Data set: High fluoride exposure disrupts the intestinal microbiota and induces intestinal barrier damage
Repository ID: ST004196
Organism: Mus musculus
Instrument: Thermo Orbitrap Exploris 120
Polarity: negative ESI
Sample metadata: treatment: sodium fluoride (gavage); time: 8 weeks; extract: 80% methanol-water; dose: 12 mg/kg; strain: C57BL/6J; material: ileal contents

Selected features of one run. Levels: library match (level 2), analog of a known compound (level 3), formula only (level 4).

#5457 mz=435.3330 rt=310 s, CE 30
strong (>30%): 173.104 [C6H13N4O2-] 393.311 [C23H41N2O3- (loss of CH2N2)] 435.333 [C24H43N4O3- precursor]
medium (5-30%): 131.082 [C5H11N2O2-] 152.995 349.321 [C22H41N2O- (loss of C2H2N2O2)] 389.269 418.306 [C24H40N3O3- (loss of NH3)]
weak (<5%): 78.959 156.078 [C6H10N3O2-]
ID: The ion is C24H43N4O3-. Confidence 1.00.

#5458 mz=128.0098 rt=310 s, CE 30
strong (>30%): 41.998 [CNO- (loss of C2H2N2O2)] 84.939 128.010 [C3H2N3O3- precursor]
medium (5-30%): 85.004 [C2HN2O2- (loss of HNCO)] 85.029
weak (<5%): 44.998 70.041 101.025
ID: The ion is C3H2N3O3-. Confidence 1.00.

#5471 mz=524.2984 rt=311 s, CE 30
strong (>30%): 152.995 [C3H6O5P-] 437.266 [C21H42O7P- (loss of C3H5NO2)]
medium (5-30%): 78.959 [O3P-]
weak (<5%): 171.006 [C3H8O6P-] 283.265 438.269
ID: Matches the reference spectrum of LPS 18:0: C24H48NO9P, ion [M-H]-.

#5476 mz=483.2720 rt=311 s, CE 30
strong (>30%): 255.232 [C16H31O2-] 483.269 [C22H44O9P- precursor]
medium (5-30%): 152.996 [C3H6O5P-] 227.032 [C6H12O7P-]
weak (<5%): 100.933 173.104 245.042 256.236 391.225
ID: LPG 16:0, C22H45O9P, [M-H]-; lysophosphatidylglycerol by its class-specific fragments.

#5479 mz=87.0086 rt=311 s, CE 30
strong (>30%): 87.009 [C3H3O3- precursor]
medium (5-30%): 43.019 [C2H3O- (loss of CO2)]
weak (<5%): 41.003 [C2HO- (loss of CH2O2)] 74.910 76.070
ID: The ion is C3H3O3-. Confidence 1.00.

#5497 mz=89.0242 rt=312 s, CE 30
strong (>30%): 89.024 [C3H5O3- precursor]
medium (5-30%): 43.019 [C2H3O- (loss of CH2O2)]
weak (<5%): 41.003 [C2HO- (loss of CH4O2)] 59.014 [C2H3O2- (loss of CH2O)] 71.014 [C3H3O2- (loss of H2O)]
ID: The ion is C3H5O3-. Confidence 1.00.

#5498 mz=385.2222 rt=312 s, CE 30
strong (>30%): 75.009 [C2H3O3-] 85.029 [C4H5O2-] 113.024 [C5H5O3-] 385.223 [C20H33O7- precursor]
medium (5-30%): 57.035 [C3H5O-] 71.014 [C3H3O2-] 95.014 [C5H3O2-] 325.202 [C18H29O5- (loss of C2H4O2)] 338.351
weak (<5%): 157.014 [C6H5O5-]
ID: The ion is C20H33O7-. Confidence 1.00.

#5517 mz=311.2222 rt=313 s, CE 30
strong (>30%): 293.211 [C18H29O3- (loss of H2O)] 311.222 [C18H31O4- precursor]
medium (5-30%): 171.102 [C9H15O3-] 197.118 [C11H17O3-] 211.133 [C12H19O3-]
weak (<5%): 129.092 [C7H13O2-] 139.112 [C9H15O-] 181.123 [C11H17O2-] 193.122 199.133
ID: The ion is C18H31O4-. Class: Fatty Acyls. Confidence 1.00.

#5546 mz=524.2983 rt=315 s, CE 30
strong (>30%): 152.995 [C3H6O5P-] 437.266 [C21H42O7P- (loss of C3H5NO2)]
medium (5-30%): 78.959 [O3P-]
weak (<5%): 171.006 [C3H8O6P-] 283.264 [C18H35O2-] 438.271
ID: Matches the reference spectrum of LPS 18:0: C24H48NO9P, ion [M-H]-.

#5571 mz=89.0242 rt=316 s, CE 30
strong (>30%): 89.024 [C3H5O3- precursor]
medium (5-30%): 43.019 [C2H3O- (loss of CH2O2)]
weak (<5%): 41.003 [C2HO- (loss of CH4O2)] 59.014 [C2H3O2- (loss of CH2O)] 71.014 [C3H3O2- (loss of H2O)] 87.009
ID: The ion is C3H5O3-. Confidence 1.00.

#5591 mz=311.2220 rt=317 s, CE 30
strong (>30%): 171.102 [C9H15O3-] 293.211 [C18H29O3- (loss of H2O)] 311.222 [C18H31O4- precursor]
medium (5-30%): 139.113 [C9H15O-] 185.118 [C10H17O3-] 197.118 [C11H17O3-] 199.133 [C11H19O3-] 201.113 [C10H17O4-] 211.134 [C12H19O3-] 275.201 [C18H27O2- (loss of 2 H2O)]
ID: The ion is C18H31O4-. Confidence 1.00.

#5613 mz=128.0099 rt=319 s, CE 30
strong (>30%): 41.998 [CNO- (loss of C2H2N2O2)] 128.010 [C3H2N3O3- precursor]
medium (5-30%): 84.939 85.004 [C2HN2O2- (loss of HNCO)] 85.029
weak (<5%): 44.998 101.024
ID: The ion is C3H2N3O3-. Confidence 1.00.

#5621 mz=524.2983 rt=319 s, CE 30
strong (>30%): 152.995 [C3H6O5P-] 437.266 [C21H42O7P- (loss of C3H5NO2)]
medium (5-30%): 78.959 [O3P-]
weak (<5%): 171.006 [C3H8O6P-] 283.263 [C18H35O2-] 438.270
ID: [M-H]- of LPS 18:0, C24H48NO9P; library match, given at the level the spectrum supports.

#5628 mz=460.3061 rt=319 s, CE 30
strong (>30%): 180.066 [C9H10NO3-] 460.306 [C27H42NO5- precursor]
medium (5-30%): 354.264 [C20H36NO4-] 416.316 [C26H42NO3- (loss of CO2)]
weak (<5%): 74.025 [C2H4NO2-] 119.050 [C8H7O-] 163.040 164.072 [C9H10NO2-] 177.903 310.276
ID: Ion C27H42NO5-, likely [M-H]- of C27H43NO5; structure open. Confidence 0.99.

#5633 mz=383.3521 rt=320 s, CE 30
strong (>30%): 383.352 [C24H47O3- precursor]
medium (5-30%): 337.347 [C23H45O- (loss of CH2O2)]
weak (<5%): 100.926 100.934 102.932 116.928 117.928 118.925 124.937 339.184
ID: The ion is C24H47O3-. Confidence 1.00.

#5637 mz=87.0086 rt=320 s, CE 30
strong (>30%): 87.009 [C3H3O3- precursor]
medium (5-30%): 43.019 [C2H3O- (loss of CO2)]
weak (<5%): 41.003 [C2HO- (loss of CH2O2)] 43.928
ID: The ion is C3H3O3-. May be an in-source fragment. Confidence 1.00.

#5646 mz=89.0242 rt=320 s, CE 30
strong (>30%): 89.024 [C3H5O3- precursor]
medium (5-30%): 43.019 [C2H3O- (loss of CH2O2)]
weak (<5%): 41.003 [C2HO- (loss of CH4O2)] 59.014 [C2H3O2- (loss of CH2O)] 71.014 [C3H3O2- (loss of H2O)] 87.009
ID: The ion is C3H5O3-. Confidence 1.00.

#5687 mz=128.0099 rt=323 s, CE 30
strong (>30%): 41.998 [CNO- (loss of C2H2N2O2)] 128.010 [C3H2N3O3- precursor]
medium (5-30%): 84.939 85.004 [C2HN2O2- (loss of HNCO)]
weak (<5%): 69.998 85.029 101.024
ID: The ion is C3H2N3O3-. Confidence 1.00.

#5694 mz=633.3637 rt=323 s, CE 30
strong (>30%): 113.024 [C5H5O3-] 116.928 193.035 [C6H9O7-] 457.332 [C29H45O4-]
medium (5-30%): 72.993 [C2HO3-] 85.029 [C4H5O2-] 89.024 [C3H5O3-] 103.004 [C3H3O4-] 131.035 [C5H7O4-] 175.025 [C6H7O6-]
ID: The ion is C35H53O10-. Confidence 0.93.

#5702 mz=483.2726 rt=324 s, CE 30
strong (>30%): 255.232 [C16H31O2-]
medium (5-30%): 100.933 152.996 [C3H6O5P-] 227.032 [C6H12O7P-]
weak (<5%): 245.044 256.236 391.222
ID: LPG 16:0, C22H45O9P, [M-H]-; lysophosphatidylglycerol by its class-specific fragments.

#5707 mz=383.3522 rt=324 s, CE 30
strong (>30%): 383.353 [C24H47O3- precursor]
medium (5-30%): 337.346 [C23H45O- (loss of CH2O2)]
weak (<5%): 99.925 100.934 101.924 116.928 117.929 118.926 124.937 339.186
ID: The ion is C24H47O3-. Confidence 1.00.

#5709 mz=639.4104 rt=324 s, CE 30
strong (>30%): 113.024 [C5H5O3-] 463.379 [C29H51O4-] 639.410 [C35H59O10- precursor]
medium (5-30%): 75.009 [C2H3O3-] 85.029 [C4H5O2-] 116.928 175.025 [C6H7O6-] 367.259 462.371 [C29H50O4-•] 514.283
ID: Ion C35H59O10-, likely [M-H]- of C35H60O10; structure open. Confidence 0.96.

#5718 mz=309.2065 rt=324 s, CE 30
strong (>30%): 171.102 [C9H15O3-] 247.206 [C17H27O- (loss of CH2O3)] 291.196 [C18H27O3- (loss of H2O)] 309.206 [C18H29O4- precursor]
medium (5-30%): 83.050 [C5H7O-] 137.097 [C9H13O-] 155.107 [C9H15O2-] 193.123 [C12H17O2-] 209.118 [C12H17O3-] 211.134 [C12H19O3- (loss of C6H10O)]
ID: The ion is C18H29O4-. Confidence 1.00.

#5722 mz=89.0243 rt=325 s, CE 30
strong (>30%): 89.024 [C3H5O3- precursor]
medium (5-30%): 43.019 [C2H3O- (loss of CH2O2)]
weak (<5%): 41.003 [C2HO- (loss of CH4O2)] 59.014 [C2H3O2- (loss of CH2O)] 71.014 [C3H3O2- (loss of H2O)]
ID: The ion is C3H5O3-. Confidence 1.00.

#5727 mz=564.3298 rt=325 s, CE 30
strong (>30%): 279.232 [C18H31O2-]
medium (5-30%): 180.890 504.308 [C25H47NO7P- (loss of C2H4O2)]
weak (<5%): 113.024 116.928 152.996 242.080 280.236 495.365 496.365
ID: [M+HCOO]- of LPC 18:2, C26H50NO7P (rule-based lipid annotation).

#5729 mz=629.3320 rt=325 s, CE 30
strong (>30%): 453.300 [C29H41O4-]
medium (5-30%): 85.029 [C4H5O2-] 113.024 [C5H5O3-] 175.024 [C6H7O6-] 454.303
weak (<5%): 71.014 95.014 99.008 103.003 629.332 [C35H49O10- precursor]
ID: Ion formula probably C35H49O10-. Confidence 0.66.

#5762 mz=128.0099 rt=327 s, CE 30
strong (>30%): 41.998 [CNO- (loss of C2H2N2O2)] 128.010 [C3H2N3O3- precursor]
medium (5-30%): 84.939 85.004 [C2HN2O2- (loss of HNCO)]
weak (<5%): 44.998 84.045 85.030 122.842
ID: The ion is C3H2N3O3-. Confidence 1.00.

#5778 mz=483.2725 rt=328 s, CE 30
strong (>30%): 255.232 [C16H31O2-] 483.279
medium (5-30%): 100.933 152.996 [C3H6O5P-] 227.032 [C6H12O7P-]
weak (<5%): 171.006 245.042 256.236
ID: LPG 16:0, C22H45O9P, [M-H]-; lysophosphatidylglycerol by its class-specific fragments. The spectrum gives chain length, not branching or attachment site.

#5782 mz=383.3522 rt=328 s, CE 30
strong (>30%): 383.352 [C24H47O3- precursor]
medium (5-30%): 337.347 [C23H45O- (loss of CH2O2)]
weak (<5%): 59.014 [C2H3O2-] 116.928 124.937 339.186 365.341 [C24H45O2- (loss of H2O)]
ID: The ion is C24H47O3-. Class: Fatty Acyls. Confidence 1.00.

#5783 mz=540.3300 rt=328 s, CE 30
strong (>30%): 540.334 [C25H51NO9P- precursor]
medium (5-30%): 113.024 [C5H5O3-] 175.025 [C6H7O6-] 255.233 [C16H31O2-] 364.293 480.306
weak (<5%): 85.029 [C4H5O2-] 99.008 [C4H3O3-] 114.028 363.288
ID: Level 3: LPC 16:0 | C24H50NO7P | [M+HCOO]-.
